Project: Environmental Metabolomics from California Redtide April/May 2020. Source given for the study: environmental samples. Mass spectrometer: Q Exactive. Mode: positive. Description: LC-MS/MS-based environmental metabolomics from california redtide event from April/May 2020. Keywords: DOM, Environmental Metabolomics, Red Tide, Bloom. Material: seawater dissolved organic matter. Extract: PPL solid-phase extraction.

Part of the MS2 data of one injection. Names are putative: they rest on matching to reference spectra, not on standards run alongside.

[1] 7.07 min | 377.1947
81.0705; 13 = C6H9+
91.0547; 13 = C7H7+
93.0704; 14 = C7H9+
105.0702; 11 = C8H9+
107.0859; 11 = C8H11+
109.0651; 16 = C7H9O+
119.0858; 12 = C9H11+
131.0857; 12 = C10H11+
359.1852; 13 = C21H27O5+ loss of H2O
377.1943; 100 = precursor
Result: Ion formula C21H29O6+; adduct and structure open.

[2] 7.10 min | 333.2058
93.0704; 53 = C7H9+
95.0496; 60 = C6H7O+
107.0859; 55 = C8H11+
109.0652; 88 = C7H9O+
119.0857; 67 = C9H11+
131.0856; 58 = C10H11+
145.1012; 55 = C11H13+
315.1588; 64
315.1952; 58 = C20H27O3+ loss of H2O
333.2058; 100 = precursor
Result: Ion formula C20H29O4+; adduct and structure open.

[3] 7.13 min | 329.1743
157.1012; 31 = C12H13+
163.0754; 28 = C10H11O2+
183.1168; 29 = C14H15+
223.1480; 57 = C17H19+
265.1589; 74 = C19H21O+ loss of CH2O2 + H2O
269.1537; 33 = C18H21O2+ loss of C2H4O2
283.1692; 35 = C19H23O2+ loss of CH2O2
293.1534; 75 = C20H21O2+ loss of 2 H2O
311.1637; 100 = C20H23O3+ loss of H2O
329.1743; 93 = precursor
Result: Ion formula C20H25O4+; adduct and structure open.

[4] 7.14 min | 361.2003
145.1012; 23 = C11H13+
157.1011; 23 = C12H13+
203.1066; 23 = C13H15O2+
269.1534; 59 = C18H21O2+ loss of C3H8O3
287.1639; 46 = C18H23O3+ loss of C3H6O2
311.1641; 49 = C20H23O3+ loss of CH6O2
329.1754; 100 = C20H25O4+ loss of CH4O
343.1536; 39
343.1912; 24 = C21H27O4+ loss of H2O
361.2009; 87 = precursor
Result: Ion formula C21H29O5+; adduct and structure open.

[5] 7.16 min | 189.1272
105.0703; 7 = C8H9+ loss of C5H8O
119.0858; 13 = C9H11+ loss of C4H6O
143.0856; 7 = C11H11+ loss of C2H6O
145.1013; 17 = C11H13+ loss of C2H4O
147.0805; 8 = C10H11O+ loss of C3H6
147.1169; 18 = C11H15+ loss of C2H2O
156.0934; 22 = C12H12+•
159.1169; 9 = C12H15+ loss of CH2O
171.1169; 49 = C13H15+ loss of H2O
189.1274; 100 = precursor
Result: Ion formula C13H17O+; adduct and structure open. Possibly formed in the source.

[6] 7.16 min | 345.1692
165.0547; 46 = C9H9O3+
219.1014; 33 = C13H15O3+
259.1327; 33 = C16H19O3+ loss of C4H6O2
261.1120; 29 = C15H17O4+ loss of C5H8O
281.1535; 28 = C19H21O2+ loss of CH2O2 + H2O
285.1485; 37 = C18H21O3+ loss of C2H4O2
287.1277; 57 = C17H19O4+ loss of C3H6O
309.1483; 34 = C20H21O3+ loss of 2 H2O
327.1591; 38 = C20H23O4+ loss of H2O
345.1689; 100 = precursor
Result: Ion formula C20H25O5+; adduct and structure open.

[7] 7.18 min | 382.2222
149.0597; 39 = C9H9O2+
221.1168; 32 = C13H17O3+
250.1119; 47
273.1120; 62
281.1382; 35 = C15H21O5+
293.1534; 46 = C20H21O2+ loss of H11NO4
311.1639; 100 = C20H23O3+ loss of H9NO3
329.1744; 54 = C20H25O4+ loss of 2 H2O + NH3
347.1850; 86 = C20H27O5+ loss of H2O + NH3
365.1961; 59 = C20H29O6+ loss of NH3
Result: C20H32NO6+; most likely C20H28O6 as [M+NH4]+. No structure assigned.

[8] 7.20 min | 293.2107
93.0704; 17 = C7H9+
95.0860; 20 = C7H11+
107.0859; 15 = C8H11+
109.1015; 56 = C8H13+
119.0858; 49 = C9H11+
121.1014; 27
137.0961; 17 = C9H13O+
249.1848; 19 = C16H25O2+ loss of C2H4O
275.2003; 100 = C18H27O2+ loss of H2O
293.2107; 15 = precursor
Result: Ion formula C18H29O3+; adduct and structure open.

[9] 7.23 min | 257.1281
184.1122; 8 = C13H14N+ loss of C2H3NO2
200.0942; 12 = C12H12N2O+•
201.1390; 8 = C13H17N2+ loss of C2O2
212.1071; 19 = C14H14NO+ loss of CH3NO
228.0888; 41 = C13H12N2O2+•
229.0978; 39 = C13H13N2O2+ loss of C2H4
229.1334; 61 = C14H17N2O+ loss of CO
241.0971; 9 = C14H13N2O2+ loss of CH4
242.1049; 59 = C14H14N2O2+•
257.1288; 100 = precursor
Result: Ion formula C15H17N2O2+; adduct and structure open.

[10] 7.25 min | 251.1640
109.1015; 11 = C8H13+
131.0857; 15 = C10H11+
145.1012; 17 = C11H13+
173.1326; 53 = C13H17+ loss of C2H6O3
177.1274; 16 = C12H17O+ loss of C3H6O2
191.1069; 10 = C12H15O2+ loss of C3H8O
191.1431; 15 = C13H19O+ loss of C2H4O2
219.1380; 100 = C14H19O2+ loss of CH4O
233.1535; 14 = C15H21O2+ loss of H2O
251.1637; 27 = precursor
Result: C15H23O3+; most likely C15H22O3 as [M+H]+. No structure assigned.

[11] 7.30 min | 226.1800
81.0705; 23 = C6H9+
83.0862; 18 = C6H11+
95.0861; 18 = C7H11+
97.1017; 13 = C7H13+
107.0859; 16 = C8H11+
121.1015; 16
163.1482; 29 = C12H19+ loss of CH5NO2
180.1747; 67 = C12H22N+ loss of CH2O2
208.1695; 22 = C13H22NO+ loss of H2O
226.1802; 100 = precursor
Result: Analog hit: Brassylic acid | O=C(O)CCCCCCCCCCCC(=O)O | [M+H-H2O]+ | delta -0.9840 | +HN -O. Ion formula C13H24NO2+. The scaffold is a hypothesis.

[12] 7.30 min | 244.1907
81.0705; 8 = C6H9+
83.0861; 7 = C6H11+
95.0860; 6 = C7H11+
107.0859; 6 = C8H11+
121.1014; 6
163.1481; 14 = C12H19+ loss of CH7NO3
180.1747; 30 = C12H22N+ loss of CH2O2 + H2O
181.1586; 6 = C12H21O+ loss of CH5NO2
208.1695; 12 = C13H22NO+ loss of 2 H2O
226.1801; 100 = C13H24NO2+ loss of H2O
Result: C13H26NO3+; most likely C13H25NO3 as [M+H]+. No structure assigned. Likely class: Fatty Acyls.
Structure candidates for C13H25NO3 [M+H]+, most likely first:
  0.21 13-amino-13-oxotridecanoic acid, NC(=O)CCCCCCCCCCCC(=O)O (in silico)
  0.79 none of these

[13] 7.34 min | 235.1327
105.0703; 22 = C8H9+
119.0858; 25 = C9H11+
133.1013; 26
161.0962; 25 = C11H13O+ loss of C3H6O2
165.0911; 25 = C10H13O2+ loss of C4H6O
171.1169; 36 = C13H15+ loss of CH2O2 + H2O
175.1118; 49 = C12H15O+ loss of C2H4O2
189.1275; 46 = C13H17O+ loss of CH2O2
217.1223; 72 = C14H17O2+ loss of H2O
235.1320; 100 = precursor
Result: Ion formula C14H19O3+; adduct and structure open.

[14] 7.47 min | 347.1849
81.0705; 22 = C6H9+
93.0704; 22 = C7H9+
109.0650; 25 = C7H9O+
119.0858; 20 = C9H11+
145.1012; 22 = C11H13+
157.1010; 27 = C12H13+
283.1691; 27 = C19H23O2+ loss of CH2O2 + H2O
311.1636; 27 = C20H23O3+ loss of 2 H2O
329.1745; 44 = C20H25O4+ loss of H2O
347.1838; 100 = precursor
Result: Ion formula C20H27O5+; adduct and structure open.

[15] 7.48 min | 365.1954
81.0705; 26 = C6H9+
107.0859; 25 = C8H11+
109.0652; 26 = C7H9O+
119.0859; 26 = C9H11+
145.1012; 25 = C11H13+
149.0598; 32 = C9H9O2+
311.1643; 27 = C20H23O3+ loss of 3 H2O
329.1746; 36 = C20H25O4+ loss of 2 H2O
347.1850; 49 = C20H27O5+ loss of H2O
365.1941; 100 = precursor
Result: C20H29O6+; most likely C20H28O6 as [M+H]+. No structure assigned.

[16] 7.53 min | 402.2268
91.0548; 59 = C7H7+
120.0810; 30 = C8H10N+
131.0856; 26 = C10H11+
135.0805; 100 = C9H11O+
147.0805; 28 = C10H11O+
161.0960; 34 = C11H13O+
169.1011; 34 = C13H13+
181.1010; 24 = C14H13+
291.1743; 23 = C21H23O+
384.2169; 64 = C23H30NO4+ loss of H2O
Result: Ion formula C23H32NO5+; adduct and structure open.

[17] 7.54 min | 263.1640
119.0858; 17 = C9H11+
133.1013; 13
147.0804; 15 = C10H11O+
161.0961; 16 = C11H13O+
203.1068; 15 = C13H15O2+ loss of C3H8O
203.1430; 15 = C14H19O+ loss of C2H4O2
217.1224; 13
245.1174; 14
245.1541; 22 = C16H21O2+ loss of H2O
263.1643; 100 = precursor
Result: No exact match. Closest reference: Damsin, C=C1C(=O)OC2C1CCC(C)C1CCC(=O)C12C ([M+H]+ 249.1485), shifted by +14.0157 (+CH2). That gives C16H22O3 ([M+H]+). The scaffold is a hypothesis.

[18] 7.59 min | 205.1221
85.0289; 14 = C4H5O2+
119.0857; 16 = C9H11+ loss of C4H6O2
121.1013; 9
131.0856; 9 = C10H11+ loss of C3H6O2
145.1012; 17 = C11H13+ loss of C2H4O2
147.0804; 21 = C10H11O+ loss of C3H6O
159.1168; 12 = C12H15+ loss of CH2O2
163.1116; 15 = C11H15O+ loss of C2H2O
187.1118; 11 = C13H15O+ loss of H2O
205.1222; 100 = precursor
Result: Ion formula C13H17O2+; adduct and structure open.

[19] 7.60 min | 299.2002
81.0704; 26 = C6H9+
107.0859; 27 = C8H11+
119.0857; 27 = C9H11+
129.0699; 27 = C10H9+
133.1012; 27
157.1012; 27 = C12H13+
169.1008; 28 = C13H13+
171.1167; 27 = C13H15+
281.1897; 29 = C20H25O+ loss of H2O
299.2006; 100 = precursor
Result: Ion formula C20H27O2+; adduct and structure open.

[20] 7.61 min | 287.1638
79.0549; 35 = C6H7+
91.0547; 35 = C7H7+
105.0702; 39 = C8H9+
109.0651; 36 = C7H9O+
117.0701; 37 = C9H9+
131.0856; 36 = C10H11+
227.1431; 35 = C16H19O+ loss of C2H4O2
251.1144; 35
269.1541; 43 = C18H21O2+ loss of H2O
287.1645; 100 = precursor
Result: Ion formula C18H23O3+; adduct and structure open.

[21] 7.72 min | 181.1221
93.0703; 4 = C7H9+ loss of C4H8O2
95.0859; 5 = C7H11+ loss of C4H6O2
107.0857; 10 = C8H11+ loss of C3H6O2
121.1012; 7
125.0597; 2 = C7H9O2+ loss of C4H8
135.1167; 21 = C10H15+ loss of CH2O2
139.0752; 4 = C8H11O2+ loss of C3H6
145.1010; 5 = C11H13+ loss of 2 H2O
163.1115; 18 = C11H15O+ loss of H2O
181.1220; 100 = precursor
Result: Dihydroactinidiolide, C11H16O2, [M+H]+, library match (level 2). SMILES CC1(C)CCCC2(C)OC(=O)C=C12. Belongs to Benzofurans.

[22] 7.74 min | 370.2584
91.0547; 92 = C7H7+
93.0704; 78 = C7H9+
105.0702; 75 = C8H9+
117.0701; 79 = C9H9+
119.0857; 66 = C9H11+
131.0856; 70 = C10H11+
133.1013; 100
139.0753; 100 = C8H11O2+
143.0855; 56 = C11H11+
161.0960; 82 = C11H13O+
Result: Ion formula C20H36NO5+; adduct and structure open.

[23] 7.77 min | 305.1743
93.0704; 24 = C7H9+
105.0702; 21 = C8H9+
107.0859; 22 = C8H11+
121.1013; 21
205.0857; 38 = C12H13O3+
231.1016; 23 = C14H15O3+ loss of C4H10O
245.1167; 35 = C15H17O3+ loss of C3H8O
245.1537; 33 = C16H21O2+ loss of C2H4O2
287.1642; 56 = C18H23O3+ loss of H2O
305.1740; 100 = precursor
Result: Ion formula C18H25O4+; adduct and structure open.

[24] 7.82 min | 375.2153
91.0547; 9 = C7H7+
93.0704; 10 = C7H9+
95.0496; 9 = C6H7O+
105.0703; 9 = C8H9+
109.0651; 10 = C7H9O+
119.0857; 10 = C9H11+
121.0650; 10 = C8H9O+
131.0857; 9 = C10H11+
357.2051; 9
375.2148; 100 = precursor
Result: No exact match. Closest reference: Bufarenogin, CC12CCC(O)CC1CCC1C2C(=O)C(O)C2(C)C(c3ccc(=O)oc3)CCC12O ([M+H]+ 417.2272), shifted by -42.0106 (-C2H2O). Likely C22H30O5, observed as [M+H]+. The scaffold is a hypothesis.

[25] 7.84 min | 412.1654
91.0547; 7 = C7H7+
93.0704; 4
107.0495; 41 = C7H7O+
200.0818; 15 = C11H10N3O+
261.1021; 8 = C17H13N2O+
278.1287; 77 = C17H16N3O+
287.1280; 4
288.1129; 10 = C18H14N3O+
345.1696; 5
412.1655; 100 = precursor
Result: Formula C25H21N3O3, ion [M+H]+. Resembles Coelenteramide (O=C(Cc1ccc(O)cc1)Nc1ncc(-c2ccc(O)cc2)nc1Cc1ccccc1) but not peak for peak; possibly an isomer. Compound class: Benzenoids > Benzene and substituted derivatives.

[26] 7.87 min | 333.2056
81.0705; 45 = C6H9+
83.0497; 45 = C5H7O+
93.0704; 42 = C7H9+
95.0496; 40 = C6H7O+
95.0860; 37 = C7H11+
101.0602; 100
109.0652; 51 = C7H9O+
119.0857; 36 = C9H11+
315.1958; 39
333.2057; 67 = precursor
Result: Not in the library, but it fragments like 4-Androsten-11beta-ol-3,17-dione (CC12CC(O)C3C(CCC4=CC(=O)CCC43C)C1CCC2=O) offset by +30.0106 = +CH2O. That gives C20H28O4 ([M+H]+). The formula is firmer than the structure.

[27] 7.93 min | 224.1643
85.0290; 9 = C4H5O2+
86.0323; 3
140.1151; 3
150.0909; 3 = C9H12NO+ loss of C4H10O
152.1069; 4 = C9H14NO+ loss of C4H8O
163.0987; 3
164.1066; 19 = C10H14NO+ loss of C3H8O
178.1211; 3
206.1539; 61 = C13H20NO+ loss of H2O
224.1643; 100 = precursor
Result: Ion formula C13H22NO2+; adduct and structure open.

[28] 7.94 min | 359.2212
79.0548; 85 = C6H7+
81.0705; 95 = C6H9+
91.0547; 95 = C7H7+
93.0704; 100 = C7H9+
105.0702; 98 = C8H9+
109.0651; 89 = C7H9O+
117.0701; 75 = C9H9+
119.0858; 92 = C9H11+
131.0856; 93 = C10H11+
359.2231; 82 = precursor
Result: C22H31O4+; most likely C22H30O4 as [M+H]+. No structure assigned.
Structure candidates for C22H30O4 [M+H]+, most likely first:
  0.24 Canrenoic acid, CC12CCC(=O)C=C1C=CC1C2CCC2(C)C1CCC2(O)CCC(=O)O
  0.04 13-epi-13-J4-NeuroP, CCC1C(=O)C=CC1C=CC(O)CC=CCC=CCC=CCCC(=O)O
  0.72 none of these

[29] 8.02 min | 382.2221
147.1168; 19 = C11H15+
163.1117; 100 = C11H15O+
265.1589; 29 = C19H21O+
283.1691; 45 = C19H23O2+ loss of CH9NO4
293.1532; 25 = C20H21O2+ loss of H11NO4
301.1794; 39 = C19H25O3+ loss of CH7NO3
311.1641; 21 = C20H23O3+ loss of H9NO3
319.1900; 37 = C19H27O4+ loss of CH5NO2
329.1747; 47 = C20H25O4+ loss of 2 H2O + NH3
347.1852; 58 = C20H27O5+ loss of H2O + NH3
Result: C20H32NO6+; most likely C20H28O6 as [M+NH4]+. No structure assigned.

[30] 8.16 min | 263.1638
119.0857; 9 = C9H11+
133.1012; 7
147.0804; 11 = C10H11O+
161.0960; 10 = C11H13O+
189.0909; 9 = C12H13O2+ loss of C4H10O
203.1429; 8 = C14H19O+ loss of C2H4O2
207.1016; 7 = C12H15O3+ loss of C4H8
245.1167; 7
245.1534; 13 = C16H21O2+ loss of H2O
263.1638; 100 = precursor
Result: Ion formula C16H23O3+; adduct and structure open.

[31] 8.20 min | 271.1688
95.0861; 9 = C7H11+
105.0703; 8 = C8H9+
119.0858; 8 = C9H11+
145.1012; 10 = C11H13+
161.0597; 23 = C10H9O2+
173.0962; 16 = C12H13O+ loss of C6H10O
187.1118; 16 = C13H15O+ loss of C5H8O
211.1483; 14 = C16H19+ loss of C2H4O2
215.1066; 56 = C14H15O2+ loss of C4H8
271.1691; 100 = precursor
Result: Ion formula C18H23O2+; adduct and structure open.

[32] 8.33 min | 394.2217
140.0376; 16
219.1014; 26 = C13H15O3+
231.1017; 11 = C14H15O3+
259.1328; 34 = C16H19O3+
261.1120; 39 = C15H17O4+
285.1484; 36 = C18H21O3+
287.1277; 86
303.1589; 41 = C18H23O4+ loss of C3H9NO2
327.1591; 10 = C20H23O4+ loss of CH9NO2
345.1695; 100 = C20H25O5+ loss of CH7NO
Result: C21H32NO6+; most likely C21H28O6 as [M+NH4]+. No structure assigned.

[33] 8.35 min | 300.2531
81.0704; 7 = C6H9+
86.0969; 28 = C5H12N+
87.0809; 15 = C5H11O+
95.0859; 15 = C7H11+
104.1073; 100 = C5H14NO+
112.0759; 25 = C6H10NO+
161.1324; 6 = C12H17+
264.2318; 6 = C17H30NO+ loss of 2 H2O
282.2424; 55 = C17H32NO2+ loss of H2O
300.2532; 40 = precursor
Result: C17H34NO3+; most likely C17H33NO3 as [M+H]+. No structure assigned.

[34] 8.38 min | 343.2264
81.0705; 75 = C6H9+
91.0547; 77 = C7H7+
97.0652; 91 = C6H9O+
117.0701; 89 = C9H9+
131.0856; 94 = C10H11+
143.0855; 76 = C11H11+
169.1011; 100 = C13H13+
213.1274; 74 = C15H17O+
325.2158; 83 = C22H29O2+ loss of H2O
343.2273; 84 = precursor
Result: Ion formula C22H31O3+; adduct and structure open.

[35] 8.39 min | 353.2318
95.0496; 13 = C6H7O+
97.0652; 11 = C6H9O+
109.0651; 12 = C7H9O+
123.0807; 13 = C8H11O+
135.0804; 17 = C9H11O+
191.1430; 100 = C13H19O+
205.1586; 20 = C14H21O+
317.2104; 26
335.2215; 43 = C20H31O4+ loss of H2O
353.2315; 50 = precursor
Result: Ion formula C20H33O5+; adduct and structure open.

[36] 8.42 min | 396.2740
91.0547; 90 = C7H7+
93.0704; 71 = C7H9+
105.0702; 64 = C8H9+
117.0701; 85 = C9H9+
119.0857; 70 = C9H11+
129.0699; 61 = C10H9+
131.0856; 100 = C10H11+
143.0855; 70 = C11H11+
145.1012; 79 = C11H13+
169.1011; 91 = C13H13+
Result: Ion formula C22H38NO5+; adduct and structure open.

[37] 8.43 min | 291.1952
93.0704; 14 = C7H9+
95.0860; 14 = C7H11+
111.0808; 51 = C7H11O+
123.0807; 19 = C8H11O+
151.0753; 100 = C9H11O2+
189.1274; 36 = C13H17O+
197.1171; 14 = C11H17O3+ loss of C7H10
207.1379; 73 = C13H19O2+ loss of C5H8O
273.1845; 18 = C18H25O2+ loss of H2O
291.1950; 60 = precursor
Result: Ion formula C18H27O3+; adduct and structure open.

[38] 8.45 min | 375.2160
79.0548; 21 = C6H7+
81.0705; 22 = C6H9+
91.0547; 22 = C7H7+
93.0704; 23 = C7H9+
105.0703; 22 = C8H9+
107.0495; 19 = C7H7O+
109.0652; 21 = C7H9O+
119.0857; 21 = C9H11+
131.0857; 20 = C10H11+
375.2153; 100 = precursor
Result: Ion formula C22H31O5+; adduct and structure open.
